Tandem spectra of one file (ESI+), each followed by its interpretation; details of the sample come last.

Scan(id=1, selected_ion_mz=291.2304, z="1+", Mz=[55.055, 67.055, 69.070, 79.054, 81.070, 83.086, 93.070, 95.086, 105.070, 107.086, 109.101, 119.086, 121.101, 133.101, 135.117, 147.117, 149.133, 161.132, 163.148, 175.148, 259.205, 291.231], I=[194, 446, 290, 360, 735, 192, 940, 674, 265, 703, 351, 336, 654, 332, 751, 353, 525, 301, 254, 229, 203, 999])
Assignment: Fragments: 135.117 C10H15+, 121.101 C9H13+, 107.086 C8H11+, 95.086 C7H11+, 93.070 C7H9+, 81.070 C6H9+. Composition C19H31O2+; not identified further. Class: Fatty Acyls. (p = 1.00). It comes off at 5.4 min.

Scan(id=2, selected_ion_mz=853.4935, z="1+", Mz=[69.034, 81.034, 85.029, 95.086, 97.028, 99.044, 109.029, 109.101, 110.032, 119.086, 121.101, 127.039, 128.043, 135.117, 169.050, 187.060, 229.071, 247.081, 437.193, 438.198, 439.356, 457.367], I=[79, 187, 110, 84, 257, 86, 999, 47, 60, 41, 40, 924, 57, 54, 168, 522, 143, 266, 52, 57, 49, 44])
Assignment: Fragments: 187.060 C8H11O5+, 127.039 C6H7O3+, 109.029 C6H5O2+. Ion C45H73O15+, likely [M+H]+ of C45H72O15; structure open. (p = 0.96). It comes off at 4.9 min.

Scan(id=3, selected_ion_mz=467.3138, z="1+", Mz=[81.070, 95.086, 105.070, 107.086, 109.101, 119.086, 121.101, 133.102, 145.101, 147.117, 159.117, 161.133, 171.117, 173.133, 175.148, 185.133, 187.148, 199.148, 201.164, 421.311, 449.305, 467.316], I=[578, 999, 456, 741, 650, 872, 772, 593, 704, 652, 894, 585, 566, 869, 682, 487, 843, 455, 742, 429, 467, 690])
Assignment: Main product ions: 187.148 C14H19+, 173.133 C13H17+, 159.117 C12H15+, 121.101 C9H13+, 119.086 C9H11+, 95.086 C7H11+. Level 3: related to the [M+H-H2O]+ ion of enoxolone, CC1(C(=O)O)CCC2(C)CCC3(C)C(=CC(=O)C4C5(C)CCC(O)C(C)(C)C5CCC43C)C2C1, with +O -H2 (+13.9793 Da). That gives C30H43O4+. The scaffold is a hypothesis. It comes off at 4.5 min.

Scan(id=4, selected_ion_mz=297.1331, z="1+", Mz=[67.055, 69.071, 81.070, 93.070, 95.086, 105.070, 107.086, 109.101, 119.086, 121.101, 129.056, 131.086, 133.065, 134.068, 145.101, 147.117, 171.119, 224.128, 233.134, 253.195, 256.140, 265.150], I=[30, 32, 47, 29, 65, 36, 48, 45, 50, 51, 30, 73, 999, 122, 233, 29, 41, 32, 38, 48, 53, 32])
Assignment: Fragment formulas: 145.101 C11H13+, 133.065 C9H9O+, 131.086 C10H11+, 121.101 C9H13+, 119.086 C9H11+, 95.086 C7H11+. Composition C15H21O6+; not identified further. (p = 0.99). It comes off at 4.7 min.

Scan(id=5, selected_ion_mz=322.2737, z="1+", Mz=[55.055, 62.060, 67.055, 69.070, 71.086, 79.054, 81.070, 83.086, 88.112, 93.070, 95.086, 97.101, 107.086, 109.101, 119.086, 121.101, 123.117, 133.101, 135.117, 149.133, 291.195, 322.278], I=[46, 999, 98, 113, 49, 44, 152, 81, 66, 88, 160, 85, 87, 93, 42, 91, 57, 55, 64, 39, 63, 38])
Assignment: Fragments: 95.086 C7H11+, 81.070 C6H9+, 69.070 C5H9+, 62.060 C2H8NO+. Composition C20H36NO2+; not identified further. Class: Organonitrogen compounds. (p = 1.00). It comes off at 5.3 min.

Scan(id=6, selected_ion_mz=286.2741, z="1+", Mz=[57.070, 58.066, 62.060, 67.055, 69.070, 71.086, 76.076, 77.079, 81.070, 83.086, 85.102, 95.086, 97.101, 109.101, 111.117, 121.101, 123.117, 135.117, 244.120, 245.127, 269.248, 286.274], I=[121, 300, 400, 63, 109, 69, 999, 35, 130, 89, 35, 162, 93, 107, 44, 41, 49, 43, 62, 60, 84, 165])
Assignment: Peaks explained: 76.076 C3H10NO+, 62.060 C2H8NO+, 58.066 C3H8N+. Fragments are those of a N-acylethanolamine. Mass fits NAE 15:0, C17H35NO2, as [M+H]+. It comes off at 5.4 min.

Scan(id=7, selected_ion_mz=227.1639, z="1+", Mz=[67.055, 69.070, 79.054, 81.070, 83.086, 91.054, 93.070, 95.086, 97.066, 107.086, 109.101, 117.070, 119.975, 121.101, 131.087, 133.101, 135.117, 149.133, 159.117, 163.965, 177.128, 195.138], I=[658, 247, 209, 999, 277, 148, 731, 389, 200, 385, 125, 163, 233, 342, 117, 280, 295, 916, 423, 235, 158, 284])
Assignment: Main product ions: 159.117 C12H15+, 149.133 C11H17+, 95.086 C7H11+, 93.070 C7H9+, 81.070 C6H9+, 67.055 C5H7+. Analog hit: Dodecanedioic acid | O=C(O)CCCCCCCCCCC(=O)O | [M+H-H2O]+ | delta +14.0157 | +CH2. Ion formula C13H23O3+. Treat the relationship as a lead only. It comes off at 5.4 min.

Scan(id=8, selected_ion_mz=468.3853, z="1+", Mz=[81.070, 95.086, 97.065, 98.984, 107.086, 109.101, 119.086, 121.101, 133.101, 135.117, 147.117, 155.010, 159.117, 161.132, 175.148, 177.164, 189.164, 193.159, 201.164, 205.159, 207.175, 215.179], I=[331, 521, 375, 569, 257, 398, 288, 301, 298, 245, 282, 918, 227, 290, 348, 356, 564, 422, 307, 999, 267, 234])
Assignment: Composition C31H50NO2+; not identified further. Another ion of the same compound would help confirm this. (p = 0.93). It comes off at 5.3 min.

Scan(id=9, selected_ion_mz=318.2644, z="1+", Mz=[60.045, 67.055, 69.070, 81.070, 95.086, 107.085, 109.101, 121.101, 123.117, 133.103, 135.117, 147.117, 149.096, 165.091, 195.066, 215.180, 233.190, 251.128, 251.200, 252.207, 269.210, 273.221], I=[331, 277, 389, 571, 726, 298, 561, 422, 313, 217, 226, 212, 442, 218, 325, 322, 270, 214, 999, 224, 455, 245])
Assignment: Main product ions: 251.200 C16H27O2+, 109.101 C8H13+, 95.086 C7H11+, 81.070 C6H9+. Composition C17H36NO4+; not identified further. Class: Fatty Acyls. (p = 0.98). It comes off at 4.9 min.

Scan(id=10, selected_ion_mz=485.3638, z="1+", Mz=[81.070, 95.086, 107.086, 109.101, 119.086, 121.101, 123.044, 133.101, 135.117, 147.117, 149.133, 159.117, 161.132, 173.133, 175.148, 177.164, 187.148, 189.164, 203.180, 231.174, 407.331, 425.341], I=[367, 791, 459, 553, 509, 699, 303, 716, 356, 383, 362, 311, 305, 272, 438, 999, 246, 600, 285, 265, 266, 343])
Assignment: Fragments: 177.164 C13H21+, 133.101 C10H13+, 121.101 C9H13+, 95.086 C7H11+. Composition C31H49O4+; not identified further. Class: Prenol lipids. (p = 1.00). It comes off at 5.4 min.

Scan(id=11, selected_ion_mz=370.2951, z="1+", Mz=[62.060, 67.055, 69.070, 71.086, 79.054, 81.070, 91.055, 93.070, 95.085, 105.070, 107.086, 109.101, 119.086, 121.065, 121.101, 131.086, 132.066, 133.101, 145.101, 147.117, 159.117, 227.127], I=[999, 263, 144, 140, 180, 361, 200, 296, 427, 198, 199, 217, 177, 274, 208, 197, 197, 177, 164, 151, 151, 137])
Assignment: Composition C21H40NO4+; not identified further. (p = 1.00). It comes off at 5.5 min.

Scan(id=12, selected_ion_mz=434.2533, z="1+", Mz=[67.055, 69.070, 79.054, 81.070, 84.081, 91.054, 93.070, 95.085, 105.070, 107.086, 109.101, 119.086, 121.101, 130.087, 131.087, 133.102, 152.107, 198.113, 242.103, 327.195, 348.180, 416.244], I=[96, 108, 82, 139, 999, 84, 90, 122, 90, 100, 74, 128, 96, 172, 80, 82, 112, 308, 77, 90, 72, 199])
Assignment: Fragment formulas: 416.244 C24H34NO5+, 198.113 C10H16NO3+, 130.087 C6H12NO2+, 119.086 C9H11+, 84.081 C5H10N+, 81.070 C6H9+. Composition C24H36NO6+; not identified further. (p = 0.98). It comes off at 5.0 min.

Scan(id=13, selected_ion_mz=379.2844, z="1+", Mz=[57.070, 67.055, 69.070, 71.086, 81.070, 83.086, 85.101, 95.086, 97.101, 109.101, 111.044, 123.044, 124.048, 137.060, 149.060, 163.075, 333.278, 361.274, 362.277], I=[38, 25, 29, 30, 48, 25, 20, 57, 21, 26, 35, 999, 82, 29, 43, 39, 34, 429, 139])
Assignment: Fragment formulas: 361.274 C23H37O3+, 123.044 C7H7O2+, 95.086 C7H11+, 81.070 C6H9+. Composition C23H39O4+; not identified further. (p = 0.93). It comes off at 5.4 min.

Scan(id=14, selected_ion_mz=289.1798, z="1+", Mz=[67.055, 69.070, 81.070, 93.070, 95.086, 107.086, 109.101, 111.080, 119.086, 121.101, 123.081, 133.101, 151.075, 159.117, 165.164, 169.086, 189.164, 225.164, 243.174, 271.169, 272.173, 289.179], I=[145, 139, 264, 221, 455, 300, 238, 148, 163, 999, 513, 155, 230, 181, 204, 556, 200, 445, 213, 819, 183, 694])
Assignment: Fragment formulas: 271.169 C18H23O2+, 225.164 C17H21+, 169.086 C9H13O3+, 123.081 C8H11O+, 121.101 C9H13+, 95.086 C7H11+. Composition C18H25O3+; not identified further. (p = 0.99). It comes off at 4.8 min.

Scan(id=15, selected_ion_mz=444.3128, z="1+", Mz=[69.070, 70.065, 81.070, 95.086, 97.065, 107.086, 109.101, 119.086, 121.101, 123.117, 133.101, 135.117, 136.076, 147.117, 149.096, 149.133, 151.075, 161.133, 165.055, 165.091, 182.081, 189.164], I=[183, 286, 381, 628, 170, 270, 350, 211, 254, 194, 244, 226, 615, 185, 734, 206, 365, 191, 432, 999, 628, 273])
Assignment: Main product ions: 182.081 C9H12NO3+, 165.091 C10H13O2+, 165.055 C9H9O3+, 149.096 C10H13O+, 136.076 C8H10NO+, 95.086 C7H11+. Tentative: FA 18:2 amide of tyrosine (C27H41NO4, [M+H]+). Class: N-acyl amide. It comes off at 5.5 min.

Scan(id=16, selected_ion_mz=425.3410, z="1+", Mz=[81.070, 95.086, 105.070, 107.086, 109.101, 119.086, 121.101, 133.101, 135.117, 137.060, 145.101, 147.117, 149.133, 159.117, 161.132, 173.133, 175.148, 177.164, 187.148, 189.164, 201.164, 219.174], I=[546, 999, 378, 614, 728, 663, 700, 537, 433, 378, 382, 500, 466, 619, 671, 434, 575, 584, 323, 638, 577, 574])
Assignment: Fragment formulas: 109.101 C8H13+, 95.086 C7H11+. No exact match. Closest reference: a known compound, CC(=CCCC(C)C1CCC2(C)C3=CCC4C(C)(C)C(=O)CCC4(C)C3CCC12C)C(=O)O ([M+H]+ 455.3520), shifted by -30.0106 (-CH2O). Ion C29H45O2+, neutral C29H44O2. The scaffold is a hypothesis. It comes off at 5.1 min.

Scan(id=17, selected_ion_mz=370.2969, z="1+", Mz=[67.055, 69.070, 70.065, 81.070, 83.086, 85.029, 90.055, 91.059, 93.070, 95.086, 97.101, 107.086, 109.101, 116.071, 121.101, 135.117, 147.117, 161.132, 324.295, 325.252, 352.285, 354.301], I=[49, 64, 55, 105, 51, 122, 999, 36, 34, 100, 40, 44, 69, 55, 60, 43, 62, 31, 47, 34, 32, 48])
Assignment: Main product ions: 90.055 C3H8NO2+, 85.029 C4H5O2+, 81.070 C6H9+. Composition C21H40NO4+; not identified further. Class: Carboxylic acids and derivatives. (p = 1.00). It comes off at 5.1 min.

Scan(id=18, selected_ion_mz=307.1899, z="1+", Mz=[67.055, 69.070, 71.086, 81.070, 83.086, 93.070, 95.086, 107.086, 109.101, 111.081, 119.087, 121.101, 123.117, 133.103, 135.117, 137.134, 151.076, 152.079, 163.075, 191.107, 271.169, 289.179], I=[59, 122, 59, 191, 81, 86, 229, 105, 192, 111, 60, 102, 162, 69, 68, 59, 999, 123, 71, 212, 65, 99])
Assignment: Main product ions: 151.076 C9H11O2+, 95.086 C7H11+. Ion C18H27O4+, likely [M+H]+ of C18H26O4; structure open. (p = 0.92). It comes off at 4.7 min.
Ranked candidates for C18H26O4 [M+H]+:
  5'-Carboxy-gamma-chromanol, Cc1c(O)cc2c(c1C)OC(C)(CCCC(C)C(=O)O)CC2, p=0.48
  other, p=0.52

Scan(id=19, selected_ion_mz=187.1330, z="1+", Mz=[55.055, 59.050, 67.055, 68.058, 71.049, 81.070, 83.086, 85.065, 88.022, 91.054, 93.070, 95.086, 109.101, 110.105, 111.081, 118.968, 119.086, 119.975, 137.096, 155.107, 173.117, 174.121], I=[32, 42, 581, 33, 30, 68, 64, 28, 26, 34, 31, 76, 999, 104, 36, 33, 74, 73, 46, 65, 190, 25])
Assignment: Fragment formulas: 173.117 C9H17O3+, 109.101 C8H13+, 95.086 C7H11+, 67.055 C5H7+. Ion C10H19O3+, likely [M+H]+ of C10H18O3; structure open. (p = 0.98). It comes off at 5.4 min.
Ranked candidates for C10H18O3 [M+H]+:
  Methyl 9-oxononanoate, COC(=O)CCCCCCCC=O, p=0.33
  other, p=0.67

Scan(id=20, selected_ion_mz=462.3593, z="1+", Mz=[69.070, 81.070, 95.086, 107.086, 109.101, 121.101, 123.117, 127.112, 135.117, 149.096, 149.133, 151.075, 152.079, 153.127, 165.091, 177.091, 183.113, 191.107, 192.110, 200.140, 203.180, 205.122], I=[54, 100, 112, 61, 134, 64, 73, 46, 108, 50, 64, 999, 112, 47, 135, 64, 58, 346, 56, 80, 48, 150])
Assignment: Peaks explained: 205.122 C13H17O2+, 191.107 C12H15O2+, 151.075 C9H11O2+. Ion C28H48NO4+, likely [M+NH4]+ of C28H44O4; structure open. Class: Prenol lipids. (p = 0.97). It comes off at 5.5 min.

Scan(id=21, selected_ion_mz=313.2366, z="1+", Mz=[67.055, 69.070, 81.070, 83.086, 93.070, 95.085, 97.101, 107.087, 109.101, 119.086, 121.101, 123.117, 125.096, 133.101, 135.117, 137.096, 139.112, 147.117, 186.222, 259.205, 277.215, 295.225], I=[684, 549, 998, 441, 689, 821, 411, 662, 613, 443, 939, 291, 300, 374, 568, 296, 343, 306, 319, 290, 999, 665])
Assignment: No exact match. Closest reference: FA 18:2;O ([M+H]+ 297.2424), shifted by +15.9949 (+O). That gives C18H32O4 ([M+H]+). Likely change: an extra oxygen (hydroxylated or oxidized form). The link is tentative. It comes off at 4.5 min.

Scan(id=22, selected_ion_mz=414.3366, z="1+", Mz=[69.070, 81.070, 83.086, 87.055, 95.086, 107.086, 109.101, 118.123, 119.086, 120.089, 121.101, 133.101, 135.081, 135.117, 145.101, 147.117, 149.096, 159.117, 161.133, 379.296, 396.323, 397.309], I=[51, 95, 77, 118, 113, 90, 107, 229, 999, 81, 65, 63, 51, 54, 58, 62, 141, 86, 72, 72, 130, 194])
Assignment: Fragment formulas: 119.086 C9H11+, 118.123 C6H16NO+. Composition C27H44NO2+; not identified further. (p = 0.98). It comes off at 5.1 min.

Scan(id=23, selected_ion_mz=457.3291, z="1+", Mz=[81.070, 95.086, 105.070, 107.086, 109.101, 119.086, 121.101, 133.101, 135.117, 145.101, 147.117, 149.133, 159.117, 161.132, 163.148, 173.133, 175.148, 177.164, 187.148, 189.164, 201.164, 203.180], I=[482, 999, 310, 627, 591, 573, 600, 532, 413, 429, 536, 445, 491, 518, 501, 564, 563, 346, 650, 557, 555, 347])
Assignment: Assigned ions: 187.148 C14H19+, 121.101 C9H13+, 107.086 C8H11+, 95.086 C7H11+. Level 3: related to the [M+H]+ ion of Platanic acid, CC(=O)C1CCC2(C(=O)O)CCC3(C)C(CCC4C5(C)CCC(O)C(C)(C)C5CCC43C)C12, with -H2 (-2.0157 Da). Likely C29H44O4, observed as [M+H]+. Suggests two fewer hydrogens (one more ring or double bond). The formula is firmer than the structure. It comes off at 4.5 min.

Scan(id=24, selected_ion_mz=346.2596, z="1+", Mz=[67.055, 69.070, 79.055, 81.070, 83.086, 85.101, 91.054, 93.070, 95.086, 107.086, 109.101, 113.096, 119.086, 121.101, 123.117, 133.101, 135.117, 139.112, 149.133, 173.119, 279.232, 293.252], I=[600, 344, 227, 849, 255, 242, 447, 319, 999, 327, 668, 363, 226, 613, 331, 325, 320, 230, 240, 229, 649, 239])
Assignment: Main product ions: 109.101 C8H13+, 95.086 C7H11+, 81.070 C6H9+. Composition C18H36NO5+; not identified further. (p = 0.99). It comes off at 4.6 min.

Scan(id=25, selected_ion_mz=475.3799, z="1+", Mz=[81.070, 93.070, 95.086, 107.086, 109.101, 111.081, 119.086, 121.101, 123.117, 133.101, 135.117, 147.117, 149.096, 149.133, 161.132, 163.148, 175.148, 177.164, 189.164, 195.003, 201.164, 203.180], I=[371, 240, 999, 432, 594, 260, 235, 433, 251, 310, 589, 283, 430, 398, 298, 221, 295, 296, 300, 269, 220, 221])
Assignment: Fragment formulas: 135.117 C10H15+, 121.101 C9H13+, 109.101 C8H13+, 95.086 C7H11+. Level 3: related to the [M+H]+ ion of 22-Hydoxy-2-hopen-1-one, CC(C)(O)C1CCC2(C)C1CCC1(C)C2CCC2C3(C)C(=O)C=CC(C)(C)C3CCC21C, with +H2O2 (+34.0055 Da). So [M+H]+ of C30H50O4. Suggests two hydroxyls across a double bond. The formula is firmer than the structure. It comes off at 5.2 min.

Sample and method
Sample origin: Mus musculus
Mass spectrometer: Q-Exactive
Study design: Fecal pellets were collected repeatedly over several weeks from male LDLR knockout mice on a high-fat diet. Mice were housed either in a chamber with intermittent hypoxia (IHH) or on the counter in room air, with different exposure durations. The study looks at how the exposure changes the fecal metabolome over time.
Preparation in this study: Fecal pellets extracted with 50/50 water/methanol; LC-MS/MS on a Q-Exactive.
Medium: high-fat diet
Latitude and longitude as deposited: 32.84 N, 117.26 W
Extract: 50/50 water/methanol
Material: feces
Time: collection 1
Dose: 8 weeks
Cage: 2
Setting: In chamber
Genotype: LDLR knockout
Treatment: intermittent hypoxia (IHH)
Project: Mouse Fecal Metabolites
